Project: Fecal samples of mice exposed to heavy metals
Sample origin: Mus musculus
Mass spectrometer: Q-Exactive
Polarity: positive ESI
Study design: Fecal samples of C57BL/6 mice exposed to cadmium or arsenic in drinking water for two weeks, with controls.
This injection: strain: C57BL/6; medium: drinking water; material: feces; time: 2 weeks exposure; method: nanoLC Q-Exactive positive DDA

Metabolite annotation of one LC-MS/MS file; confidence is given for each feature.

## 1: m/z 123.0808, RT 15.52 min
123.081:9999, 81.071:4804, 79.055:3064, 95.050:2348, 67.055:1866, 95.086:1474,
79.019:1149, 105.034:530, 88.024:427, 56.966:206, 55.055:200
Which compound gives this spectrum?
C8H11O+; most likely C8H10O as [M+H]+. No structure assigned. Confidence 0.99.
Structure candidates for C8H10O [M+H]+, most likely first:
0.07 4-Ethylphenol, CCc1ccc(O)cc1
0.07 1-Phenylethanol, CC(O)c1ccccc1
0.04 2-Ethylphenol, CCc1ccccc1O
0.03 2-Methylbenzyl alcohol, Cc1ccccc1CO
0.79 other
Peak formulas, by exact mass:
55.055 = C4H7+ (loss of C4H4O)
67.055 = C5H7+ (loss of C3H4O)
79.019 = C5H3O+ (loss of C3H8)
79.055 = C6H7+ (loss of C2H4O)
81.071 = C6H9+ (loss of C2H2O)
95.050 = C6H7O+ (loss of C2H4)
95.086 = C7H11+ (loss of CO)
123.081 = C8H11O+ (precursor)

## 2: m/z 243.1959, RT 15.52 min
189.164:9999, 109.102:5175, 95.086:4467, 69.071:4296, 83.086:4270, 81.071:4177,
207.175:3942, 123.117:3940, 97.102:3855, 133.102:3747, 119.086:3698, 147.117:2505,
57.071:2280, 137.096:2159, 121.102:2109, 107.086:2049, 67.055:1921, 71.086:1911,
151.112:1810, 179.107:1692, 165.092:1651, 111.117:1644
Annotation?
Ion formula C14H27O3+; adduct and structure open. Confidence 1.00.
Peak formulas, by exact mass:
57.071 = C4H9+ (loss of C10H18O3)
67.055 = C5H7+ (loss of C9H20O3)
69.071 = C5H9+ (loss of C9H18O3)
71.086 = C5H11+ (loss of C9H16O3)
81.071 = C6H9+ (loss of C8H18O3)
83.086 = C6H11+ (loss of C8H16O3)
95.086 = C7H11+ (loss of C7H16O3)
97.102 = C7H13+ (loss of C7H14O3)
107.086 = C8H11+ (loss of C6H16O3)
109.102 = C8H13+ (loss of C6H14O3)
111.117 = C8H15+ (loss of C6H12O3)
119.086 = C9H11+ (loss of C5H16O3)
121.102 = C9H13+ (loss of C5H14O3)
123.117 = C9H15+ (loss of C5H12O3)
133.102 = C10H13+ (loss of C4H14O3)
147.117 = C11H15+ (loss of C3H12O3)
189.164 = C14H21+ (loss of 3 H2O)
207.175 = C14H23O+ (loss of 2 H2O)

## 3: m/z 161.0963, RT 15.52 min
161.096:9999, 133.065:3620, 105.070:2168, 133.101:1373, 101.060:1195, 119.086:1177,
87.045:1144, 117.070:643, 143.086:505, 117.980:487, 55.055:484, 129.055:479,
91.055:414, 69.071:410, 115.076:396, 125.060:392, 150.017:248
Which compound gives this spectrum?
Ion formula C11H13O+; adduct and structure open. Confidence 0.99.
Peak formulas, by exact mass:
55.055 = C4H7+ (loss of C7H6O)
69.071 = C5H9+ (loss of C6H4O)
91.055 = C7H7+ (loss of C4H6O)
105.070 = C8H9+ (loss of C3H4O)
117.070 = C9H9+ (loss of C2H4O)
119.086 = C9H11+ (loss of C2H2O)
133.065 = C9H9O+ (loss of C2H4)
133.101 = C10H13+ (loss of CO)
143.086 = C11H11+ (loss of H2O)
161.096 = C11H13O+ (precursor)

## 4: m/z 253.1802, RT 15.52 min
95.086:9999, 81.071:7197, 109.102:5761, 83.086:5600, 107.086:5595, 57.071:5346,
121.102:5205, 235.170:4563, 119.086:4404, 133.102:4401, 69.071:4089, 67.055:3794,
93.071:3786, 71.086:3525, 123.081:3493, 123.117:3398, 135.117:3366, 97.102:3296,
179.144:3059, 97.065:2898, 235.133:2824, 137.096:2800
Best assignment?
Ion formula C15H25O3+; adduct and structure open. Confidence 0.99.
Peak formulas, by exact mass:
57.071 = C4H9+ (loss of C11H16O3)
67.055 = C5H7+ (loss of C10H18O3)
69.071 = C5H9+ (loss of C10H16O3)
71.086 = C5H11+ (loss of C10H14O3)
81.071 = C6H9+ (loss of C9H16O3)
83.086 = C6H11+ (loss of C9H14O3)
93.071 = C7H9+ (loss of C8H16O3)
95.086 = C7H11+ (loss of C8H14O3)
97.065 = C6H9O+ (loss of C9H16O2)
97.102 = C7H13+ (loss of C8H12O3)
107.086 = C8H11+ (loss of C7H14O3)
109.102 = C8H13+ (loss of C7H12O3)
119.086 = C9H11+ (loss of C6H14O3)
121.102 = C9H13+ (loss of C6H12O3)
123.081 = C8H11O+ (loss of C7H14O2)
123.117 = C9H15+ (loss of C6H10O3)
133.102 = C10H13+ (loss of C5H12O3)
135.117 = C10H15+ (loss of C5H10O3)
137.096 = C9H13O+ (loss of C6H12O2)
179.144 = C12H19O+ (loss of C3H6O2)
235.170 = C15H23O2+ (loss of H2O)

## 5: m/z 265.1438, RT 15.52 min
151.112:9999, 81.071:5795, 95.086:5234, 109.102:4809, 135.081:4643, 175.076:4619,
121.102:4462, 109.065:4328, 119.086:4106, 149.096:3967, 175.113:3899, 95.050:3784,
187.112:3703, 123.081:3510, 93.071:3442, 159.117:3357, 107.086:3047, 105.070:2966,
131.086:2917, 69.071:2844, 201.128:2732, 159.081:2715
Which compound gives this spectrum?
Ion formula C15H21O4+; adduct and structure open. Likely class: Prenol lipids. Confidence 1.00.
Peak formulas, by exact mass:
69.071 = C5H9+ (loss of C10H12O4)
81.071 = C6H9+ (loss of C9H12O4)
93.071 = C7H9+ (loss of C8H12O4)
95.050 = C6H7O+ (loss of C9H14O3)
95.086 = C7H11+ (loss of C8H10O4)
105.070 = C8H9+ (loss of C7H12O4)
107.086 = C8H11+ (loss of C7H10O4)
109.065 = C7H9O+ (loss of C8H12O3)
109.102 = C8H13+ (loss of C7H8O4)
119.086 = C9H11+ (loss of C6H10O4)
121.102 = C9H13+ (loss of C6H8O4)
123.081 = C8H11O+ (loss of C7H10O3)
131.086 = C10H11+ (loss of C5H10O4)
135.081 = C9H11O+ (loss of C6H10O3)
149.096 = C10H13O+ (loss of C5H8O3)
151.112 = C10H15O+ (loss of C5H6O3)
159.081 = C11H11O+ (loss of C4H10O3)
159.117 = C12H15+ (loss of C3H6O4)
175.076 = C11H11O2+ (loss of C4H10O2)
175.113 = C12H15O+ (loss of C3H6O3)
187.112 = C13H15O+ (loss of C2H6O3)
201.128 = C14H17O+ (loss of CH2O2 + H2O)

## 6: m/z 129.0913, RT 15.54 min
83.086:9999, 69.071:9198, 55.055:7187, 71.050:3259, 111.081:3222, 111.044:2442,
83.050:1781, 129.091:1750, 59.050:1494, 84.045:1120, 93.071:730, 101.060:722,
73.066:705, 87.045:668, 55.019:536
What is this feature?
C7H13O2+; most likely C7H12O2 as [M+H]+. No structure assigned. Confidence 0.90.
Peak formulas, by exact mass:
55.019 = C3H3O+ (loss of C4H10O)
55.055 = C4H7+ (loss of C3H6O2)
59.050 = C3H7O+ (loss of C4H6O)
69.071 = C5H9+ (loss of C2H4O2)
71.050 = C4H7O+ (loss of C3H6O)
73.066 = C4H9O+ (loss of C3H4O)
83.050 = C5H7O+ (loss of C2H6O)
83.086 = C6H11+ (loss of CH2O2)
87.045 = C4H7O2+ (loss of C3H6)
93.071 = C7H9+ (loss of 2 H2O)
101.060 = C5H9O2+ (loss of C2H4)
111.081 = C7H11O+ (loss of H2O)
129.091 = C7H13O2+ (precursor)

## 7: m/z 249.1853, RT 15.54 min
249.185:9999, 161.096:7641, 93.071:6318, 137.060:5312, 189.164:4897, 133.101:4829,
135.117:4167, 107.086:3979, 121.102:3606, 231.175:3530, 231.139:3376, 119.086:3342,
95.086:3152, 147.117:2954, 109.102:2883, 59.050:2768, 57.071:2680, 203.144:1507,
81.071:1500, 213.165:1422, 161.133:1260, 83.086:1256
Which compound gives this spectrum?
Ion formula C16H25O2+; adduct and structure open. Confidence 1.00.
Peak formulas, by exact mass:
57.071 = C4H9+ (loss of C12H16O2)
59.050 = C3H7O+ (loss of C13H18O)
81.071 = C6H9+ (loss of C10H16O2)
83.086 = C6H11+ (loss of C10H14O2)
93.071 = C7H9+ (loss of C9H16O2)
95.086 = C7H11+ (loss of C9H14O2)
107.086 = C8H11+ (loss of C8H14O2)
109.102 = C8H13+ (loss of C8H12O2)
119.086 = C9H11+ (loss of C7H14O2)
121.102 = C9H13+ (loss of C7H12O2)
133.101 = C10H13+ (loss of C6H12O2)
135.117 = C10H15+ (loss of C6H10O2)
137.060 = C8H9O2+ (loss of C8H16)
147.117 = C11H15+ (loss of C5H10O2)
161.096 = C11H13O+ (loss of C5H12O)
161.133 = C12H17+ (loss of C4H8O2)
189.164 = C14H21+ (loss of C2H4O2)
203.144 = C14H19O+ (loss of C2H6O)
213.165 = C16H21+ (loss of 2 H2O)
231.175 = C16H23O+ (loss of H2O)
249.185 = C16H25O2+ (precursor)

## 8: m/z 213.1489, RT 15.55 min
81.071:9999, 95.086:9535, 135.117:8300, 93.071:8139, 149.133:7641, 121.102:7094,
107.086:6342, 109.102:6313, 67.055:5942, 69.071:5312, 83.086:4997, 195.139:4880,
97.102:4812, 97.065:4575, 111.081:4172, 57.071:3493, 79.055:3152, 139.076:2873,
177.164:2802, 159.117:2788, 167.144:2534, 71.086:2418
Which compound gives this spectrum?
Ion formula C12H21O3+; adduct and structure open. Confidence 1.00.
Peak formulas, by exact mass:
57.071 = C4H9+ (loss of C8H12O3)
67.055 = C5H7+ (loss of C7H14O3)
69.071 = C5H9+ (loss of C7H12O3)
71.086 = C5H11+ (loss of C7H10O3)
79.055 = C6H7+ (loss of C6H14O3)
81.071 = C6H9+ (loss of C6H12O3)
83.086 = C6H11+ (loss of C6H10O3)
93.071 = C7H9+ (loss of C5H12O3)
95.086 = C7H11+ (loss of C5H10O3)
97.065 = C6H9O+ (loss of C6H12O2)
97.102 = C7H13+ (loss of C5H8O3)
107.086 = C8H11+ (loss of C4H10O3)
109.102 = C8H13+ (loss of C4H8O3)
111.081 = C7H11O+ (loss of C5H10O2)
121.102 = C9H13+ (loss of C3H8O3)
135.117 = C10H15+ (loss of C2H6O3)
139.076 = C8H11O2+ (loss of C4H10O)
149.133 = C11H17+ (loss of CH2O2 + H2O)
159.117 = C12H15+ (loss of 3 H2O)
167.144 = C11H19O+ (loss of CH2O2)
195.139 = C12H19O2+ (loss of H2O)

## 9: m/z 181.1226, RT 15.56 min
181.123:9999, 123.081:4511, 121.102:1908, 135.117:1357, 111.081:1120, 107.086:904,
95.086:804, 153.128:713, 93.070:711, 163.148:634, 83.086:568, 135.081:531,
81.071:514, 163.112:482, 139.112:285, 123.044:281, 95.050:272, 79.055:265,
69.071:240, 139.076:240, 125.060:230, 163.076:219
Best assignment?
Ion formula C11H17O2+; adduct and structure open. Confidence 1.00.
Peak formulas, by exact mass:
69.071 = C5H9+ (loss of C6H8O2)
79.055 = C6H7+ (loss of C5H10O2)
81.071 = C6H9+ (loss of C5H8O2)
83.086 = C6H11+ (loss of C5H6O2)
93.070 = C7H9+ (loss of C4H8O2)
95.050 = C6H7O+ (loss of C5H10O)
95.086 = C7H11+ (loss of C4H6O2)
107.086 = C8H11+ (loss of C3H6O2)
111.081 = C7H11O+ (loss of C4H6O)
121.102 = C9H13+ (loss of C2H4O2)
123.044 = C7H7O2+ (loss of C4H10)
123.081 = C8H11O+ (loss of C3H6O)
125.060 = C7H9O2+ (loss of C4H8)
135.081 = C9H11O+ (loss of C2H6O)
135.117 = C10H15+ (loss of CH2O2)
139.076 = C8H11O2+ (loss of C3H6)
139.112 = C9H15O+ (loss of C2H2O)
153.128 = C10H17O+ (loss of CO)
163.112 = C11H15O+ (loss of H2O)
181.123 = C11H17O2+ (precursor)

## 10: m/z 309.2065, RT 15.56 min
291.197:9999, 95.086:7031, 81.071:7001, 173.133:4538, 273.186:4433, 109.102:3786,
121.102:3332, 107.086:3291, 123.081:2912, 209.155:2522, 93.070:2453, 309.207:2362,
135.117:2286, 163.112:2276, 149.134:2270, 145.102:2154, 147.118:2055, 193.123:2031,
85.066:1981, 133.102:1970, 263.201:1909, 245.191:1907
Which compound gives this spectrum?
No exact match. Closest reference: FA 18:2;O3 ([M+H-2H2O]+ 293.2111), shifted by +15.9949 (+O). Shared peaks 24, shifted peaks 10. That gives C18H29O4+. Reads as an extra oxygen (hydroxylated or oxidized form). Treat the relationship as a lead only.
Peak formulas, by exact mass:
81.071 = C6H9+
85.066 = C5H9O+
93.070 = C7H9+
95.086 = C7H11+
107.086 = C8H11+
109.102 = C8H13+
121.102 = C9H13+ (loss of C9H16O4)
123.081 = C8H11O+ (loss of C10H18O3)
133.102 = C10H13+ (loss of C8H16O4)
135.117 = C10H15+ (loss of C8H14O4)
145.102 = C11H13+ (loss of C7H16O4)
147.118 = C11H15+ (loss of C7H14O4)
149.134 = C11H17+ (loss of C7H12O4)
163.112 = C11H15O+ (loss of C7H14O3)
173.133 = C13H17+ (loss of C5H12O4)
245.191 = C17H25O+ (loss of CH2O2 + H2O)
263.201 = C17H27O2+ (loss of CH2O2)
273.186 = C18H25O2+ (loss of 2 H2O)
291.197 = C18H27O3+ (loss of H2O)
309.207 = C18H29O4+ (precursor)

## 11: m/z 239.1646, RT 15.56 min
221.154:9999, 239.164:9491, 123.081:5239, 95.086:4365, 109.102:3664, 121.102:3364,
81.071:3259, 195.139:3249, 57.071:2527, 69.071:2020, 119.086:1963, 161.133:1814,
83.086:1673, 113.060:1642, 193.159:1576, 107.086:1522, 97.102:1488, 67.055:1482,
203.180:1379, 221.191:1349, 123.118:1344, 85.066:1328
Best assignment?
Ion formula C14H23O3+; adduct and structure open. Confidence 1.00.
Peak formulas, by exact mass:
57.071 = C4H9+ (loss of C10H14O3)
67.055 = C5H7+ (loss of C9H16O3)
69.071 = C5H9+ (loss of C9H14O3)
81.071 = C6H9+ (loss of C8H14O3)
83.086 = C6H11+ (loss of C8H12O3)
85.066 = C5H9O+ (loss of C9H14O2)
95.086 = C7H11+ (loss of C7H12O3)
97.102 = C7H13+ (loss of C7H10O3)
107.086 = C8H11+ (loss of C6H12O3)
109.102 = C8H13+ (loss of C6H10O3)
113.060 = C6H9O2+ (loss of C8H14O)
119.086 = C9H11+ (loss of C5H12O3)
121.102 = C9H13+ (loss of C5H10O3)
123.081 = C8H11O+ (loss of C6H12O2)
123.118 = C9H15+ (loss of C5H8O3)
161.133 = C12H17+ (loss of C2H6O3)
193.159 = C13H21O+ (loss of CH2O2)
195.139 = C12H19O2+ (loss of C2H4O)
221.154 = C14H21O2+ (loss of H2O)
239.164 = C14H23O3+ (precursor)

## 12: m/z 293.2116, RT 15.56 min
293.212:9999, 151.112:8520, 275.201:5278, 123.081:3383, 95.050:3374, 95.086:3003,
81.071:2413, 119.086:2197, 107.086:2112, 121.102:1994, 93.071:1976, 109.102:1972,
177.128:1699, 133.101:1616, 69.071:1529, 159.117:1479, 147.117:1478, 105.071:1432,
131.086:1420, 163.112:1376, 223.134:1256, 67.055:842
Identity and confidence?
Ion formula C18H29O3+; adduct and structure open. Confidence 1.00.
Peak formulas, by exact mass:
67.055 = C5H7+
69.071 = C5H9+
81.071 = C6H9+
93.071 = C7H9+
95.050 = C6H7O+ (loss of C12H22O2)
95.086 = C7H11+ (loss of C11H18O3)
105.071 = C8H9+ (loss of C10H20O3)
107.086 = C8H11+ (loss of C10H18O3)
109.102 = C8H13+ (loss of C10H16O3)
119.086 = C9H11+ (loss of C9H18O3)
121.102 = C9H13+ (loss of C9H16O3)
123.081 = C8H11O+ (loss of C10H18O2)
131.086 = C10H11+ (loss of C8H18O3)
133.101 = C10H13+ (loss of C8H16O3)
147.117 = C11H15+ (loss of C7H14O3)
151.112 = C10H15O+ (loss of C8H14O2)
159.117 = C12H15+ (loss of C6H14O3)
163.112 = C11H15O+ (loss of C7H14O2)
177.128 = C12H17O+ (loss of C6H12O2)
223.134 = C13H19O3+ (loss of C5H10)
275.201 = C18H27O2+ (loss of H2O)
293.212 = C18H29O3+ (precursor)

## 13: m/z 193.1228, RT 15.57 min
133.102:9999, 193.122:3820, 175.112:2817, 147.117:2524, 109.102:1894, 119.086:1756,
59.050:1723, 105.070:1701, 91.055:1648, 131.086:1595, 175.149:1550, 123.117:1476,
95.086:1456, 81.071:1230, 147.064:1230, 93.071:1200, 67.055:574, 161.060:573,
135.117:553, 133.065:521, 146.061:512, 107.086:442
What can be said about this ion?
Ion formula C12H17O2+; adduct and structure open. Confidence 1.00.
Peak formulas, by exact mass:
59.050 = C3H7O+ (loss of C9H10O)
67.055 = C5H7+ (loss of C7H10O2)
81.071 = C6H9+ (loss of C6H8O2)
91.055 = C7H7+ (loss of C5H10O2)
93.071 = C7H9+ (loss of C5H8O2)
95.086 = C7H11+ (loss of C5H6O2)
105.070 = C8H9+ (loss of C4H8O2)
107.086 = C8H11+ (loss of C4H6O2)
109.102 = C8H13+ (loss of C4H4O2)
119.086 = C9H11+ (loss of C3H6O2)
123.117 = C9H15+ (loss of C3H2O2)
131.086 = C10H11+ (loss of C2H6O2)
133.065 = C9H9O+ (loss of C3H8O)
133.102 = C10H13+ (loss of C2H4O2)
135.117 = C10H15+ (loss of C2H2O2)
147.117 = C11H15+ (loss of CH2O2)
175.112 = C12H15O+ (loss of H2O)
193.122 = C12H17O2+ (precursor)

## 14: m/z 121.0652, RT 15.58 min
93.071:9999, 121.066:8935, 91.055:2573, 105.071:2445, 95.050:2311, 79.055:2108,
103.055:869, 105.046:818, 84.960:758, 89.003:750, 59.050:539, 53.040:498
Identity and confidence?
Ion formula C8H9O+; adduct and structure open. Likely class: Benzene and substituted derivatives. Confidence 1.00.
Peak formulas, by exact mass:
53.040 = C4H5+ (loss of C4H4O)
79.055 = C6H7+ (loss of C2H2O)
91.055 = C7H7+ (loss of CH2O)
93.071 = C7H9+ (loss of CO)
95.050 = C6H7O+ (loss of C2H2)
103.055 = C8H7+ (loss of H2O)
121.066 = C8H9O+ (precursor)

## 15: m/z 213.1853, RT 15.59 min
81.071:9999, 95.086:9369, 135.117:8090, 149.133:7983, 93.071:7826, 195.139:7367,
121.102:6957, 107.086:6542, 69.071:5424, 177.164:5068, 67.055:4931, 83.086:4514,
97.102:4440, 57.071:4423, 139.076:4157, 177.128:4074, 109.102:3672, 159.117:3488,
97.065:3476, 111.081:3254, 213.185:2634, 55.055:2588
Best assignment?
Ion formula C13H25O2+; adduct and structure open. Confidence 1.00.
Peak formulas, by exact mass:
55.055 = C4H7+ (loss of C9H18O2)
57.071 = C4H9+ (loss of C9H16O2)
67.055 = C5H7+ (loss of C8H18O2)
69.071 = C5H9+ (loss of C8H16O2)
81.071 = C6H9+ (loss of C7H16O2)
83.086 = C6H11+ (loss of C7H14O2)
93.071 = C7H9+ (loss of C6H16O2)
95.086 = C7H11+ (loss of C6H14O2)
97.065 = C6H9O+ (loss of C7H16O)
97.102 = C7H13+ (loss of C6H12O2)
107.086 = C8H11+ (loss of C5H14O2)
109.102 = C8H13+ (loss of C5H12O2)
111.081 = C7H11O+ (loss of C6H14O)
135.117 = C10H15+ (loss of C3H10O2)
149.133 = C11H17+ (loss of C2H8O2)
177.164 = C13H21+ (loss of 2 H2O)
213.185 = C13H25O2+ (precursor)

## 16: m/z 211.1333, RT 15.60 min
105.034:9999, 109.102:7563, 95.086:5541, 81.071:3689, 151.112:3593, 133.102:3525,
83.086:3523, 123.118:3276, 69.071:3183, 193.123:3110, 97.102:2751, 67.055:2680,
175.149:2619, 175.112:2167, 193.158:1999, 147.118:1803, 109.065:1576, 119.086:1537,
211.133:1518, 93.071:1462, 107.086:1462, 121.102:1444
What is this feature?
Ion formula C12H19O3+; adduct and structure open. Confidence 1.00.
Peak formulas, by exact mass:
67.055 = C5H7+ (loss of C7H12O3)
69.071 = C5H9+ (loss of C7H10O3)
81.071 = C6H9+ (loss of C6H10O3)
83.086 = C6H11+ (loss of C6H8O3)
93.071 = C7H9+ (loss of C5H10O3)
95.086 = C7H11+ (loss of C5H8O3)
97.102 = C7H13+ (loss of C5H6O3)
105.034 = C7H5O+ (loss of C5H14O2)
107.086 = C8H11+ (loss of C4H8O3)
109.065 = C7H9O+ (loss of C5H10O2)
109.102 = C8H13+ (loss of C4H6O3)
119.086 = C9H11+ (loss of C3H8O3)
121.102 = C9H13+ (loss of C3H6O3)
123.118 = C9H15+ (loss of C3H4O3)
133.102 = C10H13+ (loss of C2H6O3)
147.118 = C11H15+ (loss of CH2O2 + H2O)
151.112 = C10H15O+ (loss of C2H4O2)
175.112 = C12H15O+ (loss of 2 H2O)
193.123 = C12H17O2+ (loss of H2O)
211.133 = C12H19O3+ (precursor)

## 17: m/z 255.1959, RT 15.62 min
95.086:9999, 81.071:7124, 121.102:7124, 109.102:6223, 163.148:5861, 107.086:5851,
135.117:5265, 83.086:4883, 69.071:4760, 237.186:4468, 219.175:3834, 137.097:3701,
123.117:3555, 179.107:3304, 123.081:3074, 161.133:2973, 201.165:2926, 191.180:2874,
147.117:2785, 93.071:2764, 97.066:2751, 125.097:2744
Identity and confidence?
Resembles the [M+H-H2O]+ spectrum of 8-hydroxy-8-(3-octyloxiran-2-yl)octanoic acid (CCCCCCCCC1OC1C(O)CCCCCCC(=O)O, m/z 297.2424); the precursor differs by -C3H6. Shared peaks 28, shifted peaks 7. That gives C15H27O3+. The formula is firmer than the structure.
Peak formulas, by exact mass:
69.071 = C5H9+ (loss of C10H18O3)
81.071 = C6H9+ (loss of C9H18O3)
83.086 = C6H11+ (loss of C9H16O3)
93.071 = C7H9+ (loss of C8H18O3)
95.086 = C7H11+ (loss of C8H16O3)
97.066 = C6H9O+ (loss of C9H18O2)
107.086 = C8H11+ (loss of C7H16O3)
109.102 = C8H13+ (loss of C7H14O3)
121.102 = C9H13+ (loss of C6H14O3)
123.081 = C8H11O+ (loss of C7H16O2)
123.117 = C9H15+ (loss of C6H12O3)
125.097 = C8H13O+ (loss of C7H14O2)
135.117 = C10H15+ (loss of C5H12O3)
137.097 = C9H13O+ (loss of C6H14O2)
161.133 = C12H17+ (loss of C3H10O3)
191.180 = C14H23+ (loss of CH2O2 + H2O)
201.165 = C15H21+ (loss of 3 H2O)
219.175 = C15H23O+ (loss of 2 H2O)
237.186 = C15H25O2+ (loss of H2O)

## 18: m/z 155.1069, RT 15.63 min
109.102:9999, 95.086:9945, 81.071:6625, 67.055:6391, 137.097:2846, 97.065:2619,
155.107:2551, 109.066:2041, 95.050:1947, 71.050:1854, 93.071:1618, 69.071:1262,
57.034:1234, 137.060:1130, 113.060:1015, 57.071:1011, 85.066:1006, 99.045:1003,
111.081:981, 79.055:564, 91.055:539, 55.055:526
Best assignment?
C9H15O2+; most likely C9H14O2 as [M+H]+. No structure assigned. Confidence 0.82.
Structure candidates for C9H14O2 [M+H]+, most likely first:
0.21 5-pent-1-enyloxolan-2-one, CCCC=CC1CCC(=O)O1
0.79 other
Peak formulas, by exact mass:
55.055 = C4H7+ (loss of C5H8O2)
57.034 = C3H5O+ (loss of C6H10O)
57.071 = C4H9+ (loss of C5H6O2)
67.055 = C5H7+ (loss of C4H8O2)
69.071 = C5H9+ (loss of C4H6O2)
71.050 = C4H7O+ (loss of C5H8O)
79.055 = C6H7+ (loss of C3H8O2)
81.071 = C6H9+ (loss of C3H6O2)
85.066 = C5H9O+ (loss of C4H6O)
91.055 = C7H7+ (loss of C2H8O2)
93.071 = C7H9+ (loss of C2H6O2)
95.050 = C6H7O+ (loss of C3H8O)
95.086 = C7H11+ (loss of C2H4O2)
97.065 = C6H9O+ (loss of C3H6O)
99.045 = C5H7O2+ (loss of C4H8)
109.066 = C7H9O+ (loss of C2H6O)
109.102 = C8H13+ (loss of CH2O2)
111.081 = C7H11O+ (loss of C2H4O)
113.060 = C6H9O2+ (loss of C3H6)
137.097 = C9H13O+ (loss of H2O)
155.107 = C9H15O2+ (precursor)

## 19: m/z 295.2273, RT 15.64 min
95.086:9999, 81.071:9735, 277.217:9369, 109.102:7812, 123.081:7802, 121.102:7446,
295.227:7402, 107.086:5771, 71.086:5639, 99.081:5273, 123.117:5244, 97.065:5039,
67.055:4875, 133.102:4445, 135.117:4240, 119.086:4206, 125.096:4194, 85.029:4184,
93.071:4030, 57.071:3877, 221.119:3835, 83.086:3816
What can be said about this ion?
Ion formula C18H31O3+; adduct and structure open. Confidence 1.00.
Peak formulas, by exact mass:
57.071 = C4H9+
67.055 = C5H7+
71.086 = C5H11+
81.071 = C6H9+
83.086 = C6H11+
85.029 = C4H5O2+
93.071 = C7H9+
95.086 = C7H11+
97.065 = C6H9O+ (loss of C12H22O2)
99.081 = C6H11O+ (loss of C12H20O2)
107.086 = C8H11+ (loss of C10H20O3)
109.102 = C8H13+ (loss of C10H18O3)
119.086 = C9H11+ (loss of C9H20O3)
121.102 = C9H13+ (loss of C9H18O3)
123.081 = C8H11O+ (loss of C10H20O2)
123.117 = C9H15+ (loss of C9H16O3)
125.096 = C8H13O+ (loss of C10H18O2)
133.102 = C10H13+ (loss of C8H18O3)
135.117 = C10H15+ (loss of C8H16O3)
277.217 = C18H29O2+ (loss of H2O)
295.227 = C18H31O3+ (precursor)

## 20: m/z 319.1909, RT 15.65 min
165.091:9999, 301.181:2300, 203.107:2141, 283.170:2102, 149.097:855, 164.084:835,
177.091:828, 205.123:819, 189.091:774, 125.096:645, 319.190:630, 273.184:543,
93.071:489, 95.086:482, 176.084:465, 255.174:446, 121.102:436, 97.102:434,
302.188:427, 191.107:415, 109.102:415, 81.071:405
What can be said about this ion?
Ion formula C19H27O4+; adduct and structure open. Confidence 1.00.
Peak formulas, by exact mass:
81.071 = C6H9+
93.071 = C7H9+
95.086 = C7H11+
97.102 = C7H13+
109.102 = C8H13+
121.102 = C9H13+ (loss of C10H14O4)
125.096 = C8H13O+ (loss of C11H14O3)
149.097 = C10H13O+ (loss of C9H14O3)
165.091 = C10H13O2+ (loss of C9H14O2)
177.091 = C11H13O2+ (loss of C8H14O2)
189.091 = C12H13O2+ (loss of C7H14O2)
191.107 = C12H15O2+ (loss of C7H12O2)
203.107 = C13H15O2+ (loss of C6H12O2)
205.123 = C13H17O2+ (loss of C6H10O2)
283.170 = C19H23O2+ (loss of 2 H2O)
301.181 = C19H25O3+ (loss of H2O)
319.190 = C19H27O4+ (precursor)

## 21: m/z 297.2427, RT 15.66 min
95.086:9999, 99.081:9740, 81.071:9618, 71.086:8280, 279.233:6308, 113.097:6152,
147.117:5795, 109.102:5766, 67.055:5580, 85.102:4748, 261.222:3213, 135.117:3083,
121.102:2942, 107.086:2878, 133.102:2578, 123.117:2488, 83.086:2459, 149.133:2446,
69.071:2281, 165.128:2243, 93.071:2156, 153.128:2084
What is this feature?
Ion formula C18H33O3+; adduct and structure open. Confidence 1.00.
Peak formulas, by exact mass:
67.055 = C5H7+
69.071 = C5H9+
71.086 = C5H11+
81.071 = C6H9+
83.086 = C6H11+
85.102 = C6H13+
93.071 = C7H9+
95.086 = C7H11+
99.081 = C6H11O+ (loss of C12H22O2)
107.086 = C8H11+ (loss of C10H22O3)
109.102 = C8H13+ (loss of C10H20O3)
113.097 = C7H13O+ (loss of C11H20O2)
121.102 = C9H13+ (loss of C9H20O3)
123.117 = C9H15+ (loss of C9H18O3)
133.102 = C10H13+ (loss of C8H20O3)
135.117 = C10H15+ (loss of C8H18O3)
147.117 = C11H15+ (loss of C7H18O3)
149.133 = C11H17+ (loss of C7H16O3)
153.128 = C10H17O+ (loss of C8H16O2)
165.128 = C11H17O+ (loss of C7H16O2)
261.222 = C18H29O+ (loss of 2 H2O)
279.233 = C18H31O2+ (loss of H2O)

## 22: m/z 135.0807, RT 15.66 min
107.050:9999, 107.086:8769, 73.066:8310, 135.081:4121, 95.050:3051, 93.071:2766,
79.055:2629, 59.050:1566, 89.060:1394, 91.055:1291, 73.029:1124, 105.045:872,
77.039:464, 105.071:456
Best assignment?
Ion formula C9H11O+; adduct and structure open. Confidence 1.00.
Peak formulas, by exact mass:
59.050 = C3H7O+ (loss of C6H4)
77.039 = C6H5+ (loss of C3H6O)
79.055 = C6H7+ (loss of C3H4O)
91.055 = C7H7+ (loss of C2H4O)
93.071 = C7H9+ (loss of C2H2O)
95.050 = C6H7O+ (loss of C3H4)
105.071 = C8H9+ (loss of CH2O)
107.050 = C7H7O+ (loss of C2H4)
107.086 = C8H11+ (loss of CO)
135.081 = C9H11O+ (precursor)

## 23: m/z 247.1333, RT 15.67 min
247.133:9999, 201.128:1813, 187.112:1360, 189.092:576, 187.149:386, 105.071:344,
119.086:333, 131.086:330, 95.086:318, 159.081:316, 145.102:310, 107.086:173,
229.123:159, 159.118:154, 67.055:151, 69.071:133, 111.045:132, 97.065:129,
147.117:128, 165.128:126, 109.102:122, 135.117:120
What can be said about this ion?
Ion formula C15H19O3+; adduct and structure open. Confidence 1.00.
Peak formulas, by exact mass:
67.055 = C5H7+ (loss of C10H12O3)
69.071 = C5H9+ (loss of C10H10O3)
95.086 = C7H11+ (loss of C8H8O3)
97.065 = C6H9O+ (loss of C9H10O2)
105.071 = C8H9+ (loss of C7H10O3)
107.086 = C8H11+ (loss of C7H8O3)
109.102 = C8H13+ (loss of C7H6O3)
111.045 = C6H7O2+ (loss of C9H12O)
119.086 = C9H11+ (loss of C6H8O3)
131.086 = C10H11+ (loss of C5H8O3)
135.117 = C10H15+ (loss of C5H4O3)
145.102 = C11H13+ (loss of C4H6O3)
147.117 = C11H15+ (loss of C4H4O3)
159.081 = C11H11O+ (loss of C4H8O2)
159.118 = C12H15+ (loss of C3H4O3)
165.128 = C11H17O+ (loss of C4H2O2)
187.112 = C13H15O+ (loss of C2H4O2)
189.092 = C12H13O2+ (loss of C3H6O)
201.128 = C14H17O+ (loss of CH2O2)
229.123 = C15H17O2+ (loss of H2O)
247.133 = C15H19O3+ (precursor)

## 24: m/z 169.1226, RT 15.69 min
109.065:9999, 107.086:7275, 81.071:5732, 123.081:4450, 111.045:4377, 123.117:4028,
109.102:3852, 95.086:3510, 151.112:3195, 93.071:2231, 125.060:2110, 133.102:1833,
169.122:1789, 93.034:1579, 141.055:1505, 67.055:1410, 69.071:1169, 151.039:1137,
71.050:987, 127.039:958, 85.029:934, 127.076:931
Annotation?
Ion formula C10H17O2+; adduct and structure open. Confidence 1.00.
Peak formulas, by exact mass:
67.055 = C5H7+ (loss of C5H10O2)
69.071 = C5H9+ (loss of C5H8O2)
71.050 = C4H7O+ (loss of C6H10O)
81.071 = C6H9+ (loss of C4H8O2)
85.029 = C4H5O2+ (loss of C6H12)
93.071 = C7H9+ (loss of C3H8O2)
95.086 = C7H11+ (loss of C3H6O2)
107.086 = C8H11+ (loss of C2H6O2)
109.065 = C7H9O+ (loss of C3H8O)
109.102 = C8H13+ (loss of C2H4O2)
111.045 = C6H7O2+ (loss of C4H10)
123.081 = C8H11O+ (loss of C2H6O)
123.117 = C9H15+ (loss of CH2O2)
125.060 = C7H9O2+ (loss of C3H8)
127.076 = C7H11O2+ (loss of C3H6)
133.102 = C10H13+ (loss of 2 H2O)
151.112 = C10H15O+ (loss of H2O)
169.122 = C10H17O2+ (precursor)

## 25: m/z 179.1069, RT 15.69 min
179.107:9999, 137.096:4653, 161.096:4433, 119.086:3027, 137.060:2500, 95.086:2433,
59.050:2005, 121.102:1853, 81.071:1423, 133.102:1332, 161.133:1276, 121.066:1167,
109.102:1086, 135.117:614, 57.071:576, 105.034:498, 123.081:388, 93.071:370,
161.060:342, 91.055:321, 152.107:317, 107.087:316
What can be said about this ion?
Ion formula C11H15O2+; adduct and structure open. Confidence 1.00.
Peak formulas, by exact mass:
57.071 = C4H9+ (loss of C7H6O2)
59.050 = C3H7O+ (loss of C8H8O)
81.071 = C6H9+ (loss of C5H6O2)
91.055 = C7H7+ (loss of C4H8O2)
93.071 = C7H9+ (loss of C4H6O2)
95.086 = C7H11+ (loss of C4H4O2)
105.034 = C7H5O+ (loss of C4H10O)
107.087 = C8H11+ (loss of C3H4O2)
109.102 = C8H13+ (loss of C3H2O2)
119.086 = C9H11+ (loss of C2H4O2)
121.066 = C8H9O+ (loss of C3H6O)
121.102 = C9H13+ (loss of C2H2O2)
123.081 = C8H11O+ (loss of C3H4O)
133.102 = C10H13+ (loss of CH2O2)
135.117 = C10H15+ (loss of CO2)
137.060 = C8H9O2+ (loss of C3H6)
137.096 = C9H13O+ (loss of C2H2O)
161.096 = C11H13O+ (loss of H2O)
179.107 = C11H15O2+ (precursor)
